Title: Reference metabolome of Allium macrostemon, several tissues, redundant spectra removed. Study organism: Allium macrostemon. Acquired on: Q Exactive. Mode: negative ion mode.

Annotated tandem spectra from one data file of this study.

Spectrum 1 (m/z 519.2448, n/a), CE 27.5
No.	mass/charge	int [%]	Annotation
1	502.1878	8
2	490.1865	6
3	459.2218	10
4	357.2643	5	C20H37O5- loss of C4H2O7
5	253.0930	15	C9H17O8-
6	224.1372	6
7	223.1340	100	C13H19O3-
8	205.1236	7	C13H17O2-
9	195.1391	10	C12H19O2-
10	113.0245	4
11	101.0244	8	C4H5O3-
12	89.0246	6	C3H5O3-
13	85.0295	3
14	71.0138	9	C3H3O2-
15	61.9883	8
16	59.0138	19	C2H3O2-
Ion formula C24H39O12-; adduct and structure open. Estimated probability 0.98.

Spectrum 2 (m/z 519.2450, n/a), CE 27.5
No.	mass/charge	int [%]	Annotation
1	477.2342	34	C22H37O11- loss of C2H2O
2	357.2640	6
3	315.1796	4
4	179.0558	8	C6H11O6-
5	161.0455	30	C6H9O5-
6	159.0299	4	C6H7O5-
7	143.0351	16	C6H7O4-
8	125.0244	13	C6H5O3-
9	124.0163	12	C6H4O3-•
10	119.0347	12	C4H7O4-
11	113.0246	32	C5H5O3-
12	101.0245	60	C4H5O3-
13	99.0452	5	C5H7O2-
14	99.0089	7	C4H3O3-
15	97.0294	5	C5H5O2-
16	95.0136	6	C5H3O2-
17	89.0244	27	C3H5O3-
18	87.0087	12	C3H3O3-
19	85.0295	65	C4H5O2-
20	83.0141	11	C4H3O2-
21	75.0087	34	C2H3O3-
22	73.0295	30	C3H5O2-
23	72.9933	5	C2HO3-
24	71.0138	71	C3H3O2-
25	61.9883	89
26	59.0138	100	C2H3O2-
27	57.0344	9	C3H5O-
28	55.0186	6	C3H3O-
Ion formula C24H39O12-; adduct and structure open. Estimated probability 1.00.

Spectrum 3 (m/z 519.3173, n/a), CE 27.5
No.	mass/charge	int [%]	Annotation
1	519.3173	100	C26H47O10- precursor
2	501.3030	1
3	358.2677	2
4	357.2647	18	C20H37O5- loss of C6H10O5
5	340.2560	1
6	339.2537	7	C20H35O4- loss of C6H12O6
7	327.2544	4	C19H35O4- loss of C7H12O6
8	309.2443	1	C19H33O3-
9	185.1187	1	C10H17O3-
10	125.0238	1
11	119.0351	1	C4H7O4-
12	113.0245	3	C5H5O3-
13	101.0244	5	C4H5O3-
14	99.0454	1	C5H7O2-
15	99.0086	1	C4H3O3-
16	95.0140	1	C5H3O2-
17	89.0244	4	C3H5O3-
18	87.0088	1	C3H3O3-
19	85.0294	3	C4H5O2-
20	83.0140	1	C4H3O2-
21	73.0295	1	C3H5O2-
22	72.9930	1
23	71.0138	9	C3H3O2-
24	61.9883	15
25	59.0138	13	C2H3O2-
26	58.0058	1
27	57.0344	1	C3H5O-
28	55.0187	1
Ion formula C26H47O10-; adduct and structure open. Estimated probability 1.00.

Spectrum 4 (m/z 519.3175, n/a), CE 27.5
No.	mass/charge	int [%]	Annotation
1	519.3173	100	C26H47O10- precursor
2	501.3089	2	C26H45O9- loss of H2O
3	358.2680	1
4	357.2646	15	C20H37O5- loss of C6H10O5
5	339.2537	8	C20H35O4- loss of C6H12O6
6	327.2543	5	C19H35O4- loss of C7H12O6
7	297.2437	1
8	227.1658	3	C13H23O3-
9	199.1337	2	C11H19O3-
10	125.0244	8	C6H5O3-
11	119.0348	1
12	113.0244	3	C5H5O3-
13	101.0245	10	C4H5O3-
14	99.0452	19	C5H7O2-
15	95.0139	1
16	89.0246	5	C3H5O3-
17	85.0296	4	C4H5O2-
18	83.0138	2	C4H3O2-
19	73.0295	2	C3H5O2-
20	73.0117	1
21	71.0139	10	C3H3O2-
22	61.9883	17
23	59.0138	32	C2H3O2-
24	57.0345	22	C3H5O-
Tentative composition C26H47O10-. Estimated probability 0.80.

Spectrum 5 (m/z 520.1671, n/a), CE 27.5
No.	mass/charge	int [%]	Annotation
1	359.1169	8
2	358.1146	85	C15H20NO9- loss of C6H10O5
3	298.0937	12	C13H16NO7-
4	238.0723	16	C11H12NO5-
5	196.0616	70	C9H10NO4-
6	194.0823	11	C10H12NO3-
7	166.0875	29	C9H12NO2-
8	166.0334	9
9	152.0718	83	C8H10NO2-
10	148.0766	4	C9H10NO-
11	132.0821	3
12	120.0821	4
13	113.0245	4
14	108.0820	100	C7H10N-
15	101.0243	4
16	89.0244	4
17	71.0138	4	C3H3O2-
18	59.0139	10	C2H3O2-
Ion formula C21H30NO14-; adduct and structure open. Estimated probability 0.99.

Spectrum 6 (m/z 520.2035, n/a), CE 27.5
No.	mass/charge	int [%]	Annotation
1	413.2182	5	C21H33O8- loss of CHNO5
2	371.2072	4	C19H31O7- loss of C3H3NO6
3	353.1966	3
4	71.0138	4	C3H3O2-
5	61.9883	100
6	59.0138	53	C2H3O2-
The ion is best explained as C22H34NO13-.

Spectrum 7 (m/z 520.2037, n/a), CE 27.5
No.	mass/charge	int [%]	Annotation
1	101.0246	6	C4H5O3-
2	73.0295	5	C3H5O2-
3	71.0138	5	C3H3O2-
4	61.9883	100
5	59.0138	20	C2H3O2-
Formula only (level 4): ion C22H34NO13-; adduct uncertain.

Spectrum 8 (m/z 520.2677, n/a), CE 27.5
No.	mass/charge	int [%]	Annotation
1	520.2673	4	C24H43NO9P- precursor
2	434.2395	3
3	433.2358	41	C21H38O7P- loss of C3H5NO2
4	152.9959	100	C3H6O5P-
5	96.9697	5	H2O4P-
6	78.9590	66	O3P-
C24H43NO9P-; most likely C24H44NO9P as [M-H]-. No structure assigned. Class: Glycerophospholipids. Estimated probability 1.00.

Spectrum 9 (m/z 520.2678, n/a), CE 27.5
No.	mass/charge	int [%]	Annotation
1	520.2675	4	C24H43NO9P- precursor
2	433.2360	22	C21H38O7P- loss of C3H5NO2
3	171.0066	4	C3H8O6P-
4	152.9959	100	C3H6O5P-
5	96.9697	6	H2O4P-
6	78.9591	49	O3P-
C24H43NO9P-; most likely C24H44NO9P as [M-H]-. No structure assigned. Class: Glycerophospholipids. Estimated probability 1.00.

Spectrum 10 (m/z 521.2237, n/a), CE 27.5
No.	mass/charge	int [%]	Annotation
1	414.9981	3
2	325.2016	15	C18H29O5- loss of C5H8O8
3	296.1179	4
4	293.1759	10	C17H25O4-
5	275.1656	4	C17H23O3-
6	249.1851	4
7	246.0162	4
8	196.0386	6
9	178.0062	4
10	125.0244	38	C6H5O3-
11	118.9634	3
12	105.0328	3
13	101.0239	16	C4H5O3-
14	99.0452	88	C5H7O2-
15	78.9591	10
16	71.0139	6	C3H3O2-
17	61.9883	27
18	59.0138	86	C2H3O2-
19	57.0344	100	C3H5O-
Ion formula C23H37O13-; adduct and structure open. Estimated probability 0.95.

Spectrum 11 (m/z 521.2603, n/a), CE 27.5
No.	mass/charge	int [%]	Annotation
1	461.2396	37	C22H37O10- loss of C2H4O2
2	336.0687	6
3	205.0718	26	C8H13O6-
4	181.0504	6	C9H9O4-
5	179.0564	6	C6H11O6-
6	163.0613	62	C6H11O5-
7	161.0457	5	C6H9O5-
8	145.0506	5	C6H9O4-
9	143.0350	9	C6H7O4-
10	137.0604	5	C8H9O2-
11	131.0352	9	C5H7O4-
12	125.0245	5	C6H5O3-
13	119.0350	21	C4H7O4-
14	113.0245	12	C5H5O3-
15	112.9364	9
16	103.0402	16	C4H7O3-
17	101.0245	60	C4H5O3-
18	89.0244	37	C3H5O3-
19	87.0088	8	C3H3O3-
20	85.0296	18	C4H5O2-
21	83.0138	6	C4H3O2-
22	73.0295	19	C3H5O2-
23	72.9930	5	C2HO3-
24	71.0138	41	C3H3O2-
25	66.9482	4
26	64.9524	4
27	61.9883	12
28	59.0138	100	C2H3O2-
Ion formula C24H41O12-; adduct and structure open. Estimated probability 1.00.

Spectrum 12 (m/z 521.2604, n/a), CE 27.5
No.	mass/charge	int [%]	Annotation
1	461.2381	25
2	315.1812	7	C16H27O6-
3	265.0916	4
4	205.0716	26	C8H13O6-
5	179.0558	5	C6H11O6-
6	163.0612	81	C6H11O5-
7	161.0457	4
8	145.0506	7	C6H9O4-
9	143.0353	14	C6H7O4-
10	131.0352	9	C5H7O4-
11	125.0244	3
12	119.0350	18	C4H7O4-
13	115.0401	6	C5H7O3-
14	113.0245	10	C5H5O3-
15	103.0402	16	C4H7O3-
16	101.0245	52	C4H5O3-
17	89.0244	35	C3H5O3-
18	87.0090	11	C3H3O3-
19	85.0296	15	C4H5O2-
20	83.0140	5	C4H3O2-
21	73.0295	27	C3H5O2-
22	72.9930	4
23	71.0138	44	C3H3O2-
24	70.0461	9
25	61.9882	8
26	59.0138	100	C2H3O2-
27	58.0057	4
28	57.0343	3
Ion formula C24H41O12-; adduct and structure open. Estimated probability 1.00.

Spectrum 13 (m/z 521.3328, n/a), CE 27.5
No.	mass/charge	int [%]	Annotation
1	521.3328	100	C26H49O10- precursor
2	503.3239	1	C26H47O9- loss of H2O
3	360.2844	2
4	359.2803	21	C20H39O5- loss of C6H10O5
5	341.2699	3	C20H37O4- loss of C6H12O6
6	313.2382	3	C18H33O4-
7	119.0347	1	C4H7O4-
8	113.0245	2	C5H5O3-
9	101.0244	5	C4H5O3-
10	89.0246	3	C3H5O3-
11	87.0087	1	C3H3O3-
12	85.0295	4	C4H5O2-
13	83.0138	2	C4H3O2-
14	73.0294	1	C3H5O2-
15	72.9931	1
16	71.0139	8	C3H3O2-
17	61.9883	8
18	59.0138	10	C2H3O2-
19	58.0059	1
20	57.0343	1	C3H5O-
21	55.0187	1
Ion formula C26H49O10-; adduct and structure open. Estimated probability 1.00.

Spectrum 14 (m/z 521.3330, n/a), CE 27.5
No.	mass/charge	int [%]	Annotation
1	521.3328	100	C26H49O10- precursor
2	503.3213	2
3	360.2836	2
4	359.2799	21	C20H39O5- loss of C6H10O5
5	341.2698	4	C20H37O4- loss of C6H12O6
6	313.2381	3	C18H33O4-
7	125.0245	1
8	119.0348	1	C4H7O4-
9	113.0244	3	C5H5O3-
10	101.0244	5	C4H5O3-
11	89.0245	3	C3H5O3-
12	87.0086	1	C3H3O3-
13	85.0296	3	C4H5O2-
14	83.0140	1	C4H3O2-
15	73.0294	2	C3H5O2-
16	72.9930	1
17	71.0138	8	C3H3O2-
18	61.9883	3
19	59.0138	10	C2H3O2-
20	57.0344	1
21	55.0188	1
Ion formula C26H49O10-; adduct and structure open. Estimated probability 1.00.

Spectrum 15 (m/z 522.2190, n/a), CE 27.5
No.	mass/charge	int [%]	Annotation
1	415.2344	7	C21H35O8- loss of CHNO5
2	373.2235	5	C19H33O7- loss of C3H3NO6
3	71.0138	3
4	61.9883	100
5	59.0138	19	C2H3O2-
Formula only (level 4): ion C22H36NO13-; adduct uncertain.

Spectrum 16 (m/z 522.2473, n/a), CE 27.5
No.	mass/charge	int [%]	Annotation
1	522.2471	27	C23H41NO10P- precursor
2	326.2052	7
3	325.2018	100	C18H29O5- loss of C5H12NO5P
4	307.1908	4
5	294.1789	4
6	293.1758	68	C17H25O4-
7	281.2120	5	C17H29O3-
8	275.1650	22	C17H23O3-
9	249.1860	31	C16H25O2-
10	214.0485	6	C5H13NO6P-
11	207.1759	3
12	196.0381	3
13	193.1592	3
14	167.1439	5	C11H19O-
15	140.0118	4
16	122.0375	3
17	78.9590	11	O3P-
18	61.9883	5
C23H41NO10P-; most likely C23H42NO10P as [M-H]-. No structure assigned. Estimated probability 0.97.

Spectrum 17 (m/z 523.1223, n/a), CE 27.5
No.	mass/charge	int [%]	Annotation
1	523.1212	6	C21H28ClO13- precursor
2	325.0930	44	C15H17O8- loss of C6H11ClO5
3	164.0441	5
4	163.0401	100	C9H7O3-
5	145.0297	10	C9H5O2-
6	119.0503	70	C8H7O-
7	71.0138	3
8	61.9883	10
9	59.0137	3
Ion formula C21H28ClO13-; adduct and structure open. Estimated probability 0.99.

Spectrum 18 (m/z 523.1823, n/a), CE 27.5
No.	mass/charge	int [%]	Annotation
1	301.1076	3
2	181.0506	29	C9H9O4-
3	161.0456	7	C6H9O5-
4	137.0608	21	C8H9O2-
5	113.0244	4
6	101.0245	5	C4H5O3-
7	85.0297	3
8	71.0138	8	C3H3O2-
9	59.0138	100	C2H3O2-
Ion formula C25H31O12-; adduct and structure open. Estimated probability 0.97.
Structure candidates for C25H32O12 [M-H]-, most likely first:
0.19 Ligstroside, CC=C1C(OC2OC(CO)C(O)C(O)C2O)OC=C(C(=O)OC)C1CC(=O)OCCc1ccc(O)cc1
0.81 other

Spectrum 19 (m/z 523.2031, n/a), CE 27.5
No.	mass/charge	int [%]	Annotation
1	245.0123	4
2	174.0166	10	C6H6O6-•
3	173.0089	6	C6H5O6-
4	161.0460	3
5	125.0244	32	C6H5O3-
6	113.0245	4
7	112.9878	3
8	101.0245	21	C4H5O3-
9	99.0452	99	C5H7O2-
10	89.0243	5	C3H5O3-
11	85.0294	6	C4H5O2-
12	83.0137	4
13	73.0294	3
14	71.0138	11	C3H3O2-
15	61.9883	38
16	59.0138	94	C2H3O2-
17	57.0345	100	C3H5O-
Ion formula C22H35O14-; adduct and structure open. Estimated probability 1.00.

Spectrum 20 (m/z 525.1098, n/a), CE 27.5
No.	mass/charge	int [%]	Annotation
1	182.9934	59
2	182.9690	3
3	139.0038	100
4	95.0137	3
5	67.0189	78	C4H3O-
Level 4: C19H25O17-.

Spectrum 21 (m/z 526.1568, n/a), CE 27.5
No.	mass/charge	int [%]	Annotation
1	494.1302	15	C22H24NO12- loss of CH4O
2	409.1329	8
3	408.1299	81	C19H22NO9- loss of C4H6O4
4	390.1198	9	C19H20NO8- loss of C4H8O5
5	365.1799	8
6	364.1409	9	C18H22NO7- loss of C5H6O6
7	320.1129	8
8	211.0598	10
9	210.0561	100	C13H8NO2-
10	184.0769	11	C12H10NO-
11	161.0453	21	C6H9O5-
12	158.0612	95	C10H8NO-
13	145.0298	15	C9H5O2-
14	140.0508	8	C10H6N-
15	135.0301	40	C4H7O5-
16	128.0508	10	C9H6N-
17	119.0352	11	C4H7O4-
18	116.0507	57	C8H6N-
19	113.0246	20	C5H5O3-
20	101.0246	28	C4H5O3-
21	89.0244	27	C3H5O3-
22	87.0089	10	C3H3O3-
23	85.0296	18	C4H5O2-
24	75.0089	53	C2H3O3-
25	73.0296	9	C3H5O2-
26	72.9930	17	C2HO3-
27	71.0139	41	C3H3O2-
28	59.0138	47	C2H3O2-
Ion formula C23H28NO13-; adduct and structure open. Estimated probability 0.93.

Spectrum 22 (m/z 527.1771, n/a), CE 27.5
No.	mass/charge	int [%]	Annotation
1	467.3608	5
2	340.1045	4
3	164.0715	6
4	143.0352	3
5	134.0614	4
6	125.0245	34	C6H5O3-
7	120.0821	4
8	113.0244	4	C5H5O3-
9	101.0245	16	C4H5O3-
10	99.0452	100	C5H7O2-
11	85.0297	4
12	81.0344	3
13	72.9930	5	C2HO3-
14	71.0139	7	C3H3O2-
15	61.9883	56
16	59.0138	90	C2H3O2-
17	57.0345	96	C3H5O-
Ion formula C24H31O13-; adduct and structure open. Estimated probability 1.00.
